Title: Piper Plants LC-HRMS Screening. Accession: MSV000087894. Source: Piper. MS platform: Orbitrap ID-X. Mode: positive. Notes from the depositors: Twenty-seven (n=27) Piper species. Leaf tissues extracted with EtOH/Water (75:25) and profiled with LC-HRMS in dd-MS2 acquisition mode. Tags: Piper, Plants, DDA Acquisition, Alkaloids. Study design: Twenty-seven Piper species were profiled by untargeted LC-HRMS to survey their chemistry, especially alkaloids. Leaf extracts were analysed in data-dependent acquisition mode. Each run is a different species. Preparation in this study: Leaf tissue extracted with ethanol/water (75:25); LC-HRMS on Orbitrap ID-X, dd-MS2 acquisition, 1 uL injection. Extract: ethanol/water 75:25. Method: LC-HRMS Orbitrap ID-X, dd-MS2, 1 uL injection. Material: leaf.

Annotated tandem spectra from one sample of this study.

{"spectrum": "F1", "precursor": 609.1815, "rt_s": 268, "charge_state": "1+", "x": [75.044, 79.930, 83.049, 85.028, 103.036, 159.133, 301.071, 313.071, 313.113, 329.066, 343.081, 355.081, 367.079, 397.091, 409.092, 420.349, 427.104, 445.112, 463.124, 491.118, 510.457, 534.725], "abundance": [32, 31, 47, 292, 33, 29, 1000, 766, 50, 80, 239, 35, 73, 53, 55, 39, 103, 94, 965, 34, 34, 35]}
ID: C28H33O15+; most likely C28H32O15 as [M+H]+. No structure assigned. (p = 0.94).
Fragment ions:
- 463.124: C22H23O11+ (loss of C6H10O4)
- 445.112: C22H21O10+ (loss of C6H12O5)
- 397.091: C21H17O8+
- 367.079: C20H15O7+
- 343.081: C18H15O7+
- 329.066: C17H13O7+
- 313.113: C11H21O10+
- 313.071: C17H13O6+
- 301.071: C16H13O6+
- 85.028: C4H5O2+
- 83.049: C5H7O+

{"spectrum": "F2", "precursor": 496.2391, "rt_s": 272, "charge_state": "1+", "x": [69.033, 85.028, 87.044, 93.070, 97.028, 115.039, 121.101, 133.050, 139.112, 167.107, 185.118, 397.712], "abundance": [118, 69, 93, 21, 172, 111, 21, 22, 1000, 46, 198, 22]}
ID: C21H38NO12+; most likely C21H34O12 as [M+NH4]+. No structure assigned. (p = 0.78).
Fragment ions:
- 185.118: C10H17O3+
- 167.107: C10H15O2+
- 139.112: C9H15O+
- 115.039: C5H7O3+
- 97.028: C5H5O2+
- 87.044: C4H7O2+
- 85.028: C4H5O2+
- 69.033: C4H5O+

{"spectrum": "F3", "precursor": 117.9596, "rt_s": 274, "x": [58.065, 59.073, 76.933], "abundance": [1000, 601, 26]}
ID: No confident match or formula.

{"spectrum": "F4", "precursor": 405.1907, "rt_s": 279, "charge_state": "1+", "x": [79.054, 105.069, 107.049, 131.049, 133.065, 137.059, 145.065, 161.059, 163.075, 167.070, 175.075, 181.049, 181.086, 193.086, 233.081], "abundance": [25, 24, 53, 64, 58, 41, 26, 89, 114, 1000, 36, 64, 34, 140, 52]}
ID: Composition C22H29O7+; not identified further. (p = 1.00).
Fragment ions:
- 233.081: C13H13O4+ (loss of C9H16O3)
- 193.086: C11H13O3+
- 181.049: C9H9O4+
- 167.070: C9H11O3+
- 163.075: C10H11O2+
- 161.059: C10H9O2+
- 137.059: C8H9O2+
- 133.065: C9H9O+
- 131.049: C9H7O+
- 107.049: C7H7O+

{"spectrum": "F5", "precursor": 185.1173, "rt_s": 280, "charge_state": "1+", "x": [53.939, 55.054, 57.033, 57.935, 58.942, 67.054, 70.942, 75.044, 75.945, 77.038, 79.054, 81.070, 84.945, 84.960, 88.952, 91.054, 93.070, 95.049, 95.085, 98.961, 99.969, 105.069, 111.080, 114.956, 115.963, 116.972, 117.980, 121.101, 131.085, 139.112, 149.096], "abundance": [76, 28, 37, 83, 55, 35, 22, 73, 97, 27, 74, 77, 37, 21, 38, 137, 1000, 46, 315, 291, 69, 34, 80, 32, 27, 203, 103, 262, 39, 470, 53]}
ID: Composition C10H17O3+; not identified further. (p = 1.00).
Fragment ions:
- 149.096: C10H13O+ (loss of 2 H2O)
- 139.112: C9H15O+ (loss of CH2O2)
- 121.101: C9H13+ (loss of CH2O2 + H2O)
- 111.080: C7H11O+ (loss of C3H6O2)
- 95.085: C7H11+ (loss of C3H6O3)
- 95.049: C6H7O+ (loss of C4H10O2)
- 93.070: C7H9+ (loss of C3H8O3)
- 91.054: C7H7+ (loss of C3H10O3)
- 81.070: C6H9+ (loss of C4H8O3)
- 79.054: C6H7+ (loss of C4H10O3)
- 75.044: C3H7O2+ (loss of C7H10O)

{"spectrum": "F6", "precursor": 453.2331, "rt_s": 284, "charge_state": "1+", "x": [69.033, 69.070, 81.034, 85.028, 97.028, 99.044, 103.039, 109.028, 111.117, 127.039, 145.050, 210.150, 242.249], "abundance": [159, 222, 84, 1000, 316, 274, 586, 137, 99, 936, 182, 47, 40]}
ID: Composition C20H37O11+; not identified further. (p = 0.99).
Fragment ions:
- 145.050: C6H9O4+
- 127.039: C6H7O3+
- 111.117: C8H15+
- 109.028: C6H5O2+
- 103.039: C4H7O3+
- 99.044: C5H7O2+
- 97.028: C5H5O2+
- 85.028: C4H5O2+
- 81.034: C5H5O+
- 69.070: C5H9+
- 69.033: C4H5O+

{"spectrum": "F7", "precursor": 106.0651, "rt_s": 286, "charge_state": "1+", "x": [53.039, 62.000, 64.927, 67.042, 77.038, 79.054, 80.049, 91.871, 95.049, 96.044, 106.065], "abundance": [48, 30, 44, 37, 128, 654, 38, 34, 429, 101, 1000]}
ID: Composition C7H8N+; not identified further. (p = 0.99).
Fragment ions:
- 106.065: precursor
- 80.049: C5H6N+ (loss of C2H2)
- 79.054: C6H7+ (loss of HCN)
- 77.038: C6H5+ (loss of CH3N)
- 53.039: C4H5+ (loss of C3H3N)

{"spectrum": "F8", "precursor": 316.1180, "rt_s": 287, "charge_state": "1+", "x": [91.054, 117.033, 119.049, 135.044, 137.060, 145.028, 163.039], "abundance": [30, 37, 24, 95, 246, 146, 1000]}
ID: Composition C17H18NO5+; not identified further. (p = 1.00).
Fragment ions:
- 163.039: C9H7O3+ (loss of C8H11NO2)
- 145.028: C9H5O2+ (loss of C8H13NO3)
- 137.060: C8H9O2+ (loss of C9H9NO3)
- 135.044: C8H7O2+ (loss of C9H11NO3)

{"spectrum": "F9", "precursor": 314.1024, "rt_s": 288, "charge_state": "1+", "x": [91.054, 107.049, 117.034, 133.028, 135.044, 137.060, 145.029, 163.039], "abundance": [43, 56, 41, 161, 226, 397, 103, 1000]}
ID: Best ion formula, uncertain: C17H16NO5+. (p = 0.51).
Fragment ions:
- 163.039: C9H7O3+ (loss of C8H9NO2)
- 145.029: C9H5O2+ (loss of C8H11NO3)
- 137.060: C8H9O2+ (loss of C9H7NO3)
- 135.044: C8H7O2+ (loss of C9H9NO3)
- 133.028: C8H5O2+ (loss of C9H11NO3)
- 117.034: C8H5O+ (loss of C9H11NO4)
- 107.049: C7H7O+
- 91.054: C7H7+

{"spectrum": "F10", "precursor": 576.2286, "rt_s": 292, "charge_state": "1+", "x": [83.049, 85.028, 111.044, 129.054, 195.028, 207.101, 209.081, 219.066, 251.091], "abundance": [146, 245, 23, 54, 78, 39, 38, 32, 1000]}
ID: Best ion formula, uncertain: C25H38NO14+. (p = 0.88).
Fragment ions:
- 251.091: C13H15O5+
- 195.028: C9H7O5+
- 129.054: C6H9O3+
- 85.028: C4H5O2+
- 83.049: C5H7O+

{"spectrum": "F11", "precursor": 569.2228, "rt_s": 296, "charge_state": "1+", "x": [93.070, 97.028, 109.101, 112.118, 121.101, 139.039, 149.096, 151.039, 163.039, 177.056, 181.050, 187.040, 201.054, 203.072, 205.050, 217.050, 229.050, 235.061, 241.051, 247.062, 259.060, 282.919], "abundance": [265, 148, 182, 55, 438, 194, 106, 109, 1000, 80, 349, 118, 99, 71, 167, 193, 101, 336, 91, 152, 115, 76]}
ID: Composition C27H37O13+; not identified further. (p = 0.99).
Fragment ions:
- 259.060: C14H11O5+
- 235.061: C12H11O5+
- 217.050: C12H9O4+
- 201.054: C12H9O3+
- 187.040: C11H7O3+
- 181.050: C9H9O4+
- 163.039: C9H7O3+
- 151.039: C8H7O3+
- 149.096: C10H13O+
- 139.039: C7H7O3+
- 121.101: C9H13+
- 109.101: C8H13+
- 97.028: C5H5O2+
- 93.070: C7H9+

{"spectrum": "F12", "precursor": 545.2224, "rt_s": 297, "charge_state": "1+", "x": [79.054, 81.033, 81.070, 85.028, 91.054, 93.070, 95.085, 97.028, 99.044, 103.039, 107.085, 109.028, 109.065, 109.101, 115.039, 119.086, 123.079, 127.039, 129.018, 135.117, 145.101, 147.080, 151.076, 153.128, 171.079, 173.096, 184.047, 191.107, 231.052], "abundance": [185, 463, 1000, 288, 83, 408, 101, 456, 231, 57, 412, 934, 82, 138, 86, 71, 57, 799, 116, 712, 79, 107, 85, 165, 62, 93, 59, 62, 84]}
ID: Best ion formula, uncertain: C25H37O13+. (p = 0.81).
Fragment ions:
- 191.107: C12H15O2+
- 173.096: C12H13O+
- 171.079: C12H11O+
- 153.128: C10H17O+
- 151.076: C9H11O2+
- 147.080: C10H11O+
- 145.101: C11H13+
- 135.117: C10H15+
- 129.018: C5H5O4+
- 127.039: C6H7O3+
- 123.079: C8H11O+
- 119.086: C9H11+
- 115.039: C5H7O3+
- 109.101: C8H13+
- 109.065: C7H9O+
- 109.028: C6H5O2+
- 107.085: C8H11+
- 103.039: C4H7O3+
- 99.044: C5H7O2+
- 97.028: C5H5O2+
- 95.085: C7H11+
- 93.070: C7H9+
- 91.054: C7H7+
- 85.028: C4H5O2+
- 81.070: C6H9+
- 81.033: C5H5O+
- 79.054: C6H7+

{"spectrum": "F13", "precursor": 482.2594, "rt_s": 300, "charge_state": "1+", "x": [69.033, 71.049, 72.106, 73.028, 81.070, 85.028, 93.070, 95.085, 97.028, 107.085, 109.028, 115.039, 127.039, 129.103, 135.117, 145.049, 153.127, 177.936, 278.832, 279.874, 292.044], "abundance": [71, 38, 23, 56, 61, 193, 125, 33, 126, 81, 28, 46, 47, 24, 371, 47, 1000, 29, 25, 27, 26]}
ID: C21H40NO11+; most likely C21H36O11 as [M+NH4]+. No structure assigned. (p = 0.95).
Fragment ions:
- 153.127: C10H17O+
- 145.049: C6H9O4+
- 135.117: C10H15+
- 127.039: C6H7O3+
- 115.039: C5H7O3+
- 107.085: C8H11+
- 97.028: C5H5O2+
- 93.070: C7H9+
- 85.028: C4H5O2+
- 81.070: C6H9+
- 73.028: C3H5O2+
- 69.033: C4H5O+
Chance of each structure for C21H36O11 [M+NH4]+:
- C=CC1(C)CCC(C(C)(C)OC2OC(COC3OCC(O)(CO)C3O)C(O)C(O)C2O)O1: 0.13
- CC1(C)C2CCC(O)(COC3OC(COC4OCC(O)(CO)C4O)C(O)C(O)C3O)C1C2: 0.04
- CC1(C)OC2(C)CCC1CC2OC1OC(COC2OCC(O)(CO)C2O)C(O)C(O)C1O: 0.04
- Linalool oxide D 3-[apiosyl-(1->6)-glucoside], C=CC1(C)CCC(OC2OC(COC3OCC(O)(CO)C3O)C(O)C(O)C2O)C(C)(C)O1: 0.04
- something else: 0.75

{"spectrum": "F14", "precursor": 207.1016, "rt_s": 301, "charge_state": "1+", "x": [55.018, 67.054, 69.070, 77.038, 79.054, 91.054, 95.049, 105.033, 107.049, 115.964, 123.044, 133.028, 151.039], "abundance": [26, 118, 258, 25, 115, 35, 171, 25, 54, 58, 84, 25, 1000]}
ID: Composition C12H15O3+; not identified further. (p = 1.00).
Fragment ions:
- 151.039: C8H7O3+ (loss of C4H8)
- 123.044: C7H7O2+ (loss of C5H8O)
- 107.049: C7H7O+ (loss of C5H8O2)
- 95.049: C6H7O+ (loss of C6H8O2)
- 79.054: C6H7+ (loss of C6H8O3)
- 69.070: C5H9+ (loss of C7H6O3)
- 67.054: C5H7+ (loss of C7H8O3)

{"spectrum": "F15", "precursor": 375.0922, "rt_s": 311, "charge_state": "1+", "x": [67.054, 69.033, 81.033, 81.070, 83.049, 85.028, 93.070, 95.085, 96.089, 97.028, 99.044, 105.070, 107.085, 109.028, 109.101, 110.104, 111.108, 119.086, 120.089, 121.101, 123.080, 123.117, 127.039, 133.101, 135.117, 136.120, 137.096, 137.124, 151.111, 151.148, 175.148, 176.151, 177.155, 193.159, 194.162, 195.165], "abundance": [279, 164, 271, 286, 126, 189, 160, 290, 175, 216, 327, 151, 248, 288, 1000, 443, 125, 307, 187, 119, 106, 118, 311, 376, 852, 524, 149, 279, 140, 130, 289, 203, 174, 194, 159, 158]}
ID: Composition C15H19O11+; not identified further. Another ion of the same compound would help confirm this. (p = 0.95).
Fragment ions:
- 151.111: C10H15O+
- 137.096: C9H13O+
- 135.117: C10H15+
- 133.101: C10H13+
- 127.039: C6H7O3+
- 123.117: C9H15+
- 123.080: C8H11O+
- 121.101: C9H13+
- 119.086: C9H11+
- 109.101: C8H13+
- 109.028: C6H5O2+
- 107.085: C8H11+
- 105.070: C8H9+
- 99.044: C5H7O2+
- 97.028: C5H5O2+
- 95.085: C7H11+
- 93.070: C7H9+
- 85.028: C4H5O2+
- 83.049: C5H7O+
- 81.070: C6H9+
- 81.033: C5H5O+
- 69.033: C4H5O+
- 67.054: C5H7+

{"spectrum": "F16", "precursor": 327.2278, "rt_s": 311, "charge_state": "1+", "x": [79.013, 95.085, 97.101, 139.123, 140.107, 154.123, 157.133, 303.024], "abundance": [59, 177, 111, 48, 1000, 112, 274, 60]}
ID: Best ion formula, uncertain: C17H31N2O4+. (p = 0.80).
Fragment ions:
- 157.133: C8H17N2O+ (loss of C9H14O3)
- 154.123: C9H16NO+ (loss of C8H15NO3)
- 140.107: C8H14NO+ (loss of C9H17NO3)
- 139.123: C8H15N2+ (loss of C9H16O4)
- 97.101: C7H13+
- 95.085: C7H11+

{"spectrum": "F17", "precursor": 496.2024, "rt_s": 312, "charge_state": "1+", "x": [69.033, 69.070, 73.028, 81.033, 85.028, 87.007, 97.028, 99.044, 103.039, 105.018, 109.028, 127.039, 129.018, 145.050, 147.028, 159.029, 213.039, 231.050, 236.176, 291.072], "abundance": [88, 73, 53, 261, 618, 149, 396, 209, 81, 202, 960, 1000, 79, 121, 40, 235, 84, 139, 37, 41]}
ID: C20H34NO13+; most likely C20H30O13 as [M+NH4]+. No structure assigned. (p = 0.99).
Fragment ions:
- 231.050: C9H11O7+
- 213.039: C9H9O6+
- 159.029: C6H7O5+
- 147.028: C5H7O5+
- 145.050: C6H9O4+
- 129.018: C5H5O4+
- 127.039: C6H7O3+
- 109.028: C6H5O2+
- 105.018: C3H5O4+
- 103.039: C4H7O3+
- 99.044: C5H7O2+
- 97.028: C5H5O2+
- 87.007: C3H3O3+
- 85.028: C4H5O2+
- 81.033: C5H5O+
- 73.028: C3H5O2+
- 69.070: C5H9+
- 69.033: C4H5O+

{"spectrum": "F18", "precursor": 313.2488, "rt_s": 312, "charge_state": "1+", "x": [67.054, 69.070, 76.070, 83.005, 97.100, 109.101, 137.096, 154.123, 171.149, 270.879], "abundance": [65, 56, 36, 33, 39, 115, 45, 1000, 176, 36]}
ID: Composition C17H33N2O3+; not identified further. (p = 0.95).
Fragment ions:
- 171.149: C9H19N2O+ (loss of C8H14O2)
- 154.123: C9H16NO+ (loss of C8H17NO2)
- 137.096: C9H13O+ (loss of C8H20N2O2)
- 109.101: C8H13+
- 69.070: C5H9+
- 67.054: C5H7+
